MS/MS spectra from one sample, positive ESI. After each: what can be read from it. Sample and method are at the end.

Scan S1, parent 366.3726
{"mz_array": [366.3715, 349.3460, 97.1011, 331.3365, 83.0855, 95.0855, 111.1169, 123.1167, 69.0701, 109.1015, 71.0858, 277.2685, 115.9228], "intensity_array": [100, 53, 30, 19, 15, 11, 11, 10, 10, 10, 10, 9, 7], "ion": ["C24H48NO+ (precursor)", "C24H45O+ loss of NH3", "C7H13+", "C24H43+ loss of H2O + NH3", "C6H11+", "C7H11+", "C8H15+", "C9H15+", "C5H9+", "C8H13+", "C5H11+", "", ""]}
Call: Ion formula C24H48NO+; adduct and structure open. Confidence 1.00.

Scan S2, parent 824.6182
{"mz_array": [184.0733, 162.9560, 86.0964], "intensity_array": [100, 5, 3], "ion": ["C5H15NO4P+", "", ""]}
Call: Ion formula C47H87NO8P+; adduct and structure open. Likely class: Glycerophospholipids. Confidence 0.99.

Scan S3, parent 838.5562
{"mz_array": [184.0734, 207.9982, 185.0767, 186.0773, 631.5662, 288.9454, 214.0263, 750.6505], "intensity_array": [100, 30, 21, 5, 3, 2, 2, 2], "ion": ["", "C3H8NNaO6P+", "", "", "", "", "", ""]}
Call: Ion formula C44H82NNaO10P+; adduct and structure open. Another ion of the same compound would help confirm this. Confidence 0.94.

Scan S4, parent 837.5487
{"mz_array": [577.5187, 83.0857, 239.2362, 95.0855, 109.1011, 313.2722, 680.1516, 687.5808, 298.2885, 315.8716, 273.0412, 311.3104, 97.1006, 87.9648], "intensity_array": [100, 5, 5, 4, 4, 3, 3, 2, 2, 2, 2, 2, 2, 2], "ion": ["C37H69O4+", "C6H11+", "C16H31O+", "", "", "", "", "", "", "", "", "", "", ""]}
Call: C43H82O13P+; most likely C43H81O13P as [M+H]+. No structure assigned. Confidence 0.95.

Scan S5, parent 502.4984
{"mz_array": [264.2683, 502.4973, 88.1122, 135.0381], "intensity_array": [100, 52, 6, 6], "ion": ["C18H34N+", "C34H64NO+ (precursor)", "C5H14N+", ""]}
Call: Ion formula C34H64NO+; adduct and structure open. Confidence 0.90.

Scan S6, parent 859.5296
{"mz_array": [283.0188, 577.5178, 207.9976, 859.5311, 674.5112, 739.5457, 365.9924, 368.4409, 345.7852, 308.3774, 59.9073], "intensity_array": [100, 15, 10, 5, 4, 4, 3, 3, 3, 3, 2], "ion": ["C6H13NaO9P+", "", "", "C43H81NaO13P+ (precursor)", "", "", "", "", "", "", ""]}
Call: [M+Na]+ of PI 34:1, C43H81O13P. Confidence 0.95.

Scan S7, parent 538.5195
{"mz_array": [520.5084, 282.2792, 300.2902, 60.0447, 502.4995, 264.2677, 284.2964, 302.3095, 457.3409, 530.8615, 246.9671, 55.9723], "intensity_array": [100, 33, 16, 13, 8, 8, 5, 4, 4, 3, 3, 3], "ion": ["C34H66NO2+ loss of H2O", "C18H36NO+", "C18H38NO2+", "C2H6NO+", "C34H64NO+ loss of 2 H2O", "C18H34N+", "", "", "", "", "", ""]}
Call: C34H68NO3+; most likely C34H67NO3 as [M+H]+. No structure assigned. Confidence 1.00.

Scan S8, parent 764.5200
{"mz_array": [164.0084, 623.5018, 764.5180, 120.9661, 721.4741, 184.0739, 601.5179, 102.1278, 351.9025, 154.9183, 192.0987, 75.0081], "intensity_array": [100, 92, 38, 32, 28, 26, 20, 8, 5, 5, 5, 4], "ion": ["C2H8NNaO4P+", "", "C41H76NNaO8P+ (precursor)", "", "", "", "", "C6H16N+", "", "", "C9H15NNaO2+", "C2H3O3+"]}
Call: Ion formula C41H76NNaO8P+; adduct and structure open. Confidence 0.98.

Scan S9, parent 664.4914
{"mz_array": [523.4720, 184.0740, 284.8470, 552.3331, 175.0246, 195.9842, 156.1471], "intensity_array": [100, 8, 6, 5, 5, 4, 4], "ion": ["C33H63O4+", "C5H15NO4P+", "", "", "", "", ""]}
Call: Ion formula C35H71NO8P+; adduct and structure open. Confidence 0.94.

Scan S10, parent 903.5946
{"mz_array": [643.5654, 184.0734, 95.0855, 81.0702, 298.9923, 409.9134, 417.6625, 164.9042, 93.0700, 314.0679], "intensity_array": [100, 11, 7, 7, 7, 6, 6, 6, 5, 5], "ion": ["C42H75O4+", "C9H12O4+•", "C7H11+", "C6H9+", "", "", "", "", "C7H9+", ""]}
Call: [M+H]+ of PI 39:3, C48H87O13P. Confidence 0.91.

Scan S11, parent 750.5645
{"mz_array": [184.0734, 736.1603, 528.3528, 388.9728, 99.0663, 198.1446, 150.0111, 59.0495], "intensity_array": [100, 4, 3, 3, 3, 3, 3, 2], "ion": ["C5H15NO4P+", "", "", "", "", "", "", ""]}
Call: Ion formula C40H81NO9P+; adduct and structure open. Confidence 0.94.

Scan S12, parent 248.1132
{"mz_array": [83.0492, 230.1023, 148.0605, 102.0550, 130.0500, 85.0284, 189.0756, 84.0445, 212.0916, 184.0970, 103.0390, 60.0811, 174.0401, 55.0545], "intensity_array": [100, 79, 72, 46, 39, 38, 19, 16, 14, 13, 8, 7, 6, 4], "ion": ["C5H7O+", "C10H16NO5+ loss of H2O", "C5H10NO4+", "C4H8NO2+", "C5H8NO3+", "C4H5O2+", "C8H13O5+ loss of C2H5NO", "C4H6NO+", "C10H14NO4+ loss of 2 H2O", "C9H14NO3+ loss of CH2O2 + H2O", "C4H7O3+", "C3H10N+", "C6H8NO5+ loss of C4H10O", "C4H7+"]}
Call: C10H18NO6+; most likely C10H17NO6 as [M+H]+. No structure assigned. Confidence 0.96.
Structure candidates for C10H17NO6 [M+H]+, most likely first: 2-[(3-hydroxy-3-methylbutanoyl)amino]pentanedioic acid, CC(C)(O)CC(=O)NC(CCC(=O)O)C(=O)O, p=0.15 | 2-[(2-methylpropan-2-yl)oxycarbonylamino]pentanedioic acid, CC(C)(C)OC(=O)NC(CCC(=O)O)C(=O)O, p=0.03 | not listed, p=0.82

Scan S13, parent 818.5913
{"mz_array": [339.2890, 365.3047, 184.0731, 59.0495, 542.9453, 652.3221, 177.0869, 257.1273, 69.9385, 112.1400, 123.9623, 86.9485, 124.8971, 97.0361], "intensity_array": [100, 86, 19, 6, 4, 4, 4, 4, 4, 4, 3, 3, 3, 3], "ion": ["C21H39O3+", "C23H41O3+", "C5H15NO4P+", "C3H7O+", "", "", "", "", "", "", "", "", "", ""]}
Call: Ion formula probably C44H85NO10P+.

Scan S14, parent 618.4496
{"mz_array": [311.2579, 308.1979, 121.1010, 219.2113, 237.2219, 577.9127, 277.0637, 385.3519, 420.0225, 233.7641, 210.2236, 289.1208, 97.0651, 230.2251], "intensity_array": [100, 31, 5, 4, 4, 3, 3, 3, 3, 3, 3, 3, 3, 3], "ion": ["C19H35O3+", "C14H31NO4P+", "C9H13+", "C16H27+", "", "", "", "", "", "", "", "", "", ""]}
Call: Ion formula C33H65NO7P+; adduct and structure open. Confidence 0.98.

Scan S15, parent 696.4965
{"mz_array": [361.2738, 336.2284, 59.0493, 62.0000], "intensity_array": [100, 36, 9, 8], "ion": ["C23H37O3+", "C20H32O4+•", "C3H7O+", ""]}
Call: Ion formula C39H71NO7P+; adduct and structure open. Likely class: Glycerophospholipids. Confidence 0.99.

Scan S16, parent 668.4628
{"mz_array": [625.4221, 164.0085, 120.9661, 250.2540, 505.4599, 441.2383, 88.1121, 435.3398, 140.8468, 134.1272, 304.7233, 71.9245, 59.0495], "intensity_array": [100, 90, 20, 19, 16, 14, 14, 13, 12, 11, 11, 11, 11], "ion": ["C33H63NaO7P+ loss of C2H5N", "C2H8NNaO4P+", "", "C17H32N+", "", "C21H39NaO6P+", "C5H14N+", "", "", "", "", "", "C3H7O+"]}
Call: C35H68NNaO7P+; most likely C35H68NO7P as [M+Na]+. No structure assigned. Confidence 1.00.

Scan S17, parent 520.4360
{"mz_array": [177.0547, 57.0702, 233.1181, 149.0600, 71.0858, 85.1010, 195.0654, 205.1235, 160.9017, 64.9117], "intensity_array": [100, 11, 11, 5, 4, 3, 3, 3, 2, 2], "ion": ["C10H9O3+", "C4H9+", "C14H17O3+", "C9H9O2+", "", "", "", "", "", ""]}
Call: C32H58NO4+; most likely C32H54O4 as [M+NH4]+. No structure assigned. Confidence 0.99.

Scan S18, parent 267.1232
{"mz_array": [267.1225, 107.0491, 83.0492, 101.0598, 71.0493, 159.0804, 149.0596, 161.0808, 121.0649], "intensity_array": [100, 64, 19, 13, 11, 7, 6, 5, 1], "ion": ["C14H19O5+ (precursor)", "C7H7O+", "C5H7O+", "C5H9O2+", "C4H7O+", "C11H11O+", "C9H9O2+", "C7H13O4+", ""]}
Call: Ion formula C14H19O5+; adduct and structure open. Confidence 0.99.

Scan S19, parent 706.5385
{"mz_array": [184.0734, 706.5376, 86.0965], "intensity_array": [100, 2, 2], "ion": ["C5H15NO4P+", "C38H77NO8P+ (precursor)", ""]}
Call: [M+H]+ of PC 30:0, C38H76NO8P. Confidence 0.93.

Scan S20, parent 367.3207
{"mz_array": [367.3217, 83.0856, 69.0702, 95.0856, 97.1017, 81.0701, 135.1175, 144.0787, 65.0185, 149.8438, 57.0341, 60.9822], "intensity_array": [100, 17, 9, 8, 7, 7, 5, 5, 4, 4, 4, 4], "ion": ["C23H43O3+ (precursor)", "C6H11+", "C5H9+", "C7H11+", "C7H13+", "C6H9+", "C10H15+", "", "", "", "C3H5O+", ""]}
Call: Ion formula probably C23H43O3+. Confidence 0.60.

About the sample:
Organism: Homo sapiens
Instrument: Thermo Q Exactive Orbitrap
This injection: method: positive polarity, reversed-phase C18; strain: LNCaP AI; extract: butanol-methanol (1:1); material: LNCaP AI cells; chromatography: Reversed phase; Acquity CSH C18 (100 x 2.1mm, 1.7um)
Study: THEM6-mediated lipid remodelling sustains stress resistance in cancer
